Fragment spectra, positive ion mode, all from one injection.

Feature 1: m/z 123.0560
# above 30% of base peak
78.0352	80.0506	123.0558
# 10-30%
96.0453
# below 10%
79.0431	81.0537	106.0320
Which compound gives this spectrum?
Nicotinamide, NC(=O)c1cccnc1; C6H6N2O, [M+H]+. No standard was run. Likely class: Pyridines and derivatives. It comes off at 0.3 min.
Peak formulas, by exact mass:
  m/z 123.0558 C6H7N2O+ precursor
  m/z 96.0453 C5H6NO+ loss of HCN
  m/z 80.0506 C5H6N+ loss of HNCO
  m/z 78.0352 C5H4N+ loss of CH3NO
Candidates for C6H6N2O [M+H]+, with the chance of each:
  Nicotinamide, NC(=O)c1cccnc1, p=90%
  none of these, p=10%

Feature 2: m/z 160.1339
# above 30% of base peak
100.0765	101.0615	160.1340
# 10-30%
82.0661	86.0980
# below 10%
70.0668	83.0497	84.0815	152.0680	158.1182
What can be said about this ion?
Ion formula C8H18NO2+; adduct and structure open. It comes off at 0.3 min.
Peak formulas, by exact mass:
  m/z 160.1340 C8H18NO2+ precursor
  m/z 101.0615 C5H9O2+ loss of C3H9N
  m/z 100.0765 C5H10NO+ loss of C3H8O
  m/z 86.0980 C5H12N+ loss of C3H6O2
  m/z 84.0815 C5H10N+ loss of C3H8O2
  m/z 83.0497 C5H7O+ loss of C3H11NO
  m/z 82.0661 C5H8N+ loss of C3H10O2
  m/z 70.0668 C4H8N+ loss of C4H10O2

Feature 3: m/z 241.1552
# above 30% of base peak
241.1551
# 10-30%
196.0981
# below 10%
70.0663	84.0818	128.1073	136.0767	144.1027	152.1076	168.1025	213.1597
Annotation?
Ion formula C12H21N2O3+; adduct and structure open. It comes off at 0.4 min.
Peak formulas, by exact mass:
  m/z 241.1551 C12H21N2O3+ precursor
  m/z 213.1597 C11H21N2O2+ loss of CO
  m/z 196.0981 C10H14NO3+ loss of C2H7N
  m/z 168.1025 C9H14NO2+ loss of C3H7NO
  m/z 152.1076 C9H14NO+ loss of C3H7NO2
  m/z 144.1027 C7H14NO2+ loss of C5H7NO
  m/z 136.0767 C8H10NO+
  m/z 128.1073 C7H14NO+
  m/z 84.0818 C5H10N+
  m/z 70.0663 C4H8N+

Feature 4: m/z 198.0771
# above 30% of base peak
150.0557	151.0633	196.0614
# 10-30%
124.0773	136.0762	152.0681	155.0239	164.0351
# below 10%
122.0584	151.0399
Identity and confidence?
Ion formula C9H12NO4+; adduct and structure open. It comes off at 0.5 min.
Peak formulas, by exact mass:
  m/z 164.0351 C8H6NO3+ loss of CH6O
  m/z 151.0399 C8H7O3+ loss of CH5NO
  m/z 150.0557 C8H8NO2+ loss of CH4O2
  m/z 136.0762 C8H10NO+ loss of CH2O3
  m/z 124.0773 C7H10NO+ loss of C2H2O3

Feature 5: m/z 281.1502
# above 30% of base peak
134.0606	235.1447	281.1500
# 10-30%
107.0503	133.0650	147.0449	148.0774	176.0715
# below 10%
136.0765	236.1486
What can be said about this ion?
Tentative composition C14H21N2O4+. Likely class: Carboxylic acids and derivatives. It comes off at 0.6 min.
Peak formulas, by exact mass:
  m/z 281.1500 C14H21N2O4+ precursor
  m/z 235.1447 C13H19N2O2+ loss of CH2O2
  m/z 176.0715 C10H10NO2+
  m/z 148.0774 C9H10NO+
  m/z 147.0449 C9H7O2+
  m/z 136.0765 C8H10NO+
  m/z 134.0606 C8H8NO+
  m/z 133.0650 C9H9O+
  m/z 107.0503 C7H7O+
Candidates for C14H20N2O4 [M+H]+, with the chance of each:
  CCC(C)C(N=Cc1c(CO)cnc(C)c1O)C(=O)O, p=16%
  Val-Tyr, CC(C)C(N)C(=O)NC(Cc1ccc(O)cc1)C(=O)O, p=3%
  none of these, p=81%

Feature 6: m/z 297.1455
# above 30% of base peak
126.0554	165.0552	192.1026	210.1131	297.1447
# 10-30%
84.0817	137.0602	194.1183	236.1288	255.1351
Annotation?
C14H21N2O5+; most likely C14H20N2O5 as [M+H]+. No structure assigned. Likely class: Carboxylic acids and derivatives. It comes off at 0.6 min.
Peak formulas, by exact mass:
  m/z 297.1447 C14H21N2O5+ precursor
  m/z 255.1351 C12H19N2O4+ loss of C2H2O
  m/z 236.1288 C13H18NO3+ loss of CH3NO2
  m/z 210.1131 C11H16NO3+ loss of C3H5NO2
  m/z 194.1183 C11H16NO2+
  m/z 192.1026 C11H14NO2+
  m/z 165.0552 C9H9O3+
  m/z 137.0602 C8H9O2+
  m/z 126.0554 C6H8NO2+
  m/z 84.0817 C5H10N+
Candidates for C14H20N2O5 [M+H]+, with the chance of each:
  CC(=O)NC(CCCCn1cc(O)c(=O)cc1C)C(=O)O (in silico), p=9%
  CC(=O)NC(CCCCn1ccc(=O)c(O)c1C)C(=O)O (in silico), p=5%
  none of these, p=86%

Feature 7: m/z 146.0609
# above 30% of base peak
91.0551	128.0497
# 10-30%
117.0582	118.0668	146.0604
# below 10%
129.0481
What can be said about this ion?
Ion formula C9H8NO+; adduct and structure open. Likely class: Isoquinolines and derivatives. It comes off at 0.7 min.
Peak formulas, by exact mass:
  m/z 146.0604 C9H8NO+ precursor
  m/z 128.0497 C9H6N+ loss of H2O
  m/z 118.0668 C8H8N+ loss of CO
  m/z 91.0551 C7H7+ loss of C2HNO

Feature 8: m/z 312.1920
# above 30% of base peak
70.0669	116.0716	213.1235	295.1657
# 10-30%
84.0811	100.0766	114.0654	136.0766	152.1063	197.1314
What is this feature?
Tentative composition C15H26N3O4+. It comes off at 0.7 min.
Peak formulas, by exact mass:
  m/z 295.1657 C15H23N2O4+ loss of NH3
  m/z 213.1235 C10H17N2O3+ loss of C5H9NO
  m/z 197.1314 C10H17N2O2+
  m/z 136.0766 C8H10NO+
  m/z 116.0716 C5H10NO2+
  m/z 100.0766 C5H10NO+
  m/z 84.0811 C5H10N+
  m/z 70.0669 C4H8N+
Candidates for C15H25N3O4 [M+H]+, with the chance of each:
  Val-pro-pro, CC(C)C(N)C(=O)N1CCCC1C(=O)N1CCCC1C(=O)O, p=21%
  none of these, p=79%

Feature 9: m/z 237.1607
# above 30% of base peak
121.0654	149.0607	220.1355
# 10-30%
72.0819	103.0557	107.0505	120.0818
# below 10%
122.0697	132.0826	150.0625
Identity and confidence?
C13H21N2O2+; most likely C13H20N2O2 as [M+H]+. No structure assigned. Likely class: Benzene and substituted derivatives. It comes off at 0.9 min.
Peak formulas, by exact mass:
  m/z 220.1355 C13H18NO2+ loss of NH3
  m/z 149.0607 C9H9O2+ loss of C4H12N2
  m/z 132.0826 C9H10N+
  m/z 121.0654 C8H9O+
  m/z 120.0818 C8H10N+
  m/z 107.0505 C7H7O+
  m/z 103.0557 C8H7+
  m/z 72.0819 C4H10N+
Candidates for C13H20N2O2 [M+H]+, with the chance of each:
  NCCCCNC(=O)CCc1cccc(O)c1 (in silico), p=17%
  N-(4-aminobutyl)-3-(2-hydroxyphenyl)propanamide, NCCCCNC(=O)CCc1ccccc1O, p=5%
  none of these, p=78%

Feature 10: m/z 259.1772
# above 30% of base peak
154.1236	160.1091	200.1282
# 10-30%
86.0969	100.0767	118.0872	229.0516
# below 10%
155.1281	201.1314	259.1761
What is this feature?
C11H23N4O3+; most likely C11H22N4O3 as [M+H]+. No structure assigned. Likely class: Carboxylic acids and derivatives. It comes off at 0.9 min.
Peak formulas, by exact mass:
  m/z 259.1761 C11H23N4O3+ precursor
  m/z 200.1282 C10H18NO3+ loss of CH5N3
  m/z 160.1091 C6H14N3O2+ loss of C5H9NO
  m/z 154.1236 C9H16NO+
  m/z 118.0872 C5H12NO2+
  m/z 100.0767 C5H10NO+
  m/z 86.0969 C5H12N+
Candidates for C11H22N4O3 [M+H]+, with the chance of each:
  CC(C)C(NC(=O)CCCCN=C(N)N)C(=O)O (in silico), p=15%
  none of these, p=85%

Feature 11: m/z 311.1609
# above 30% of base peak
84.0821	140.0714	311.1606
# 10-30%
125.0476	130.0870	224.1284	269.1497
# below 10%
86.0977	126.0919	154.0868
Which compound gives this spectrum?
C15H23N2O5+; most likely C15H22N2O5 as [M+H]+. No structure assigned. Likely class: Carboxylic acids and derivatives. It comes off at 0.9 min.
Peak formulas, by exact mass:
  m/z 311.1606 C15H23N2O5+ precursor
  m/z 269.1497 C13H21N2O4+ loss of C2H2O
  m/z 224.1284 C12H18NO3+ loss of C3H5NO2
  m/z 154.0868 C8H12NO2+
  m/z 140.0714 C7H10NO2+
  m/z 130.0870 C6H12NO2+
  m/z 126.0919 C7H12NO+
  m/z 86.0977 C5H12N+
  m/z 84.0821 C5H10N+
Candidates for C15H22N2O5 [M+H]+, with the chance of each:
  COc1cn(CCCCC(NC(C)=O)C(=O)O)c(C)cc1=O (in silico), p=7%
  CCc1c(O)c(=O)ccn1CCCCC(NC(C)=O)C(=O)O (in silico), p=3%
  none of these, p=90%

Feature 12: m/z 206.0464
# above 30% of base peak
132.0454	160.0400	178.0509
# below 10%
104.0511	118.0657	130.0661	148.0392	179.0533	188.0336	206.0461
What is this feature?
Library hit: xanthurenic acid; C10H7NO4; [M+H]+; O=C(O)c1cc(=O)c2cccc(O)c2[nH]1. Belongs to Organoheterocyclic compounds > Quinolines and derivatives. It comes off at 1.0 min.
Peak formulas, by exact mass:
  m/z 206.0461 C10H8NO4+ precursor
  m/z 178.0509 C9H8NO3+ loss of CO
  m/z 160.0400 C9H6NO2+ loss of CH2O2
  m/z 132.0454 C8H6NO+ loss of C2H2O3
  m/z 104.0511 C7H6N+

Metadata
Sample origin: Mus musculus
MS platform: maXis
Sample: health: healthy; treatment: Salmonella infection; extract: 50% methanol; time: day 15; method: C18 reverse phase, positive ESI, Bruker maXis Impact; sex: female; material: feces
Data set: SEED - Mouse Fecal Samples
Keywords: mouse, fecal, CMI, SEED
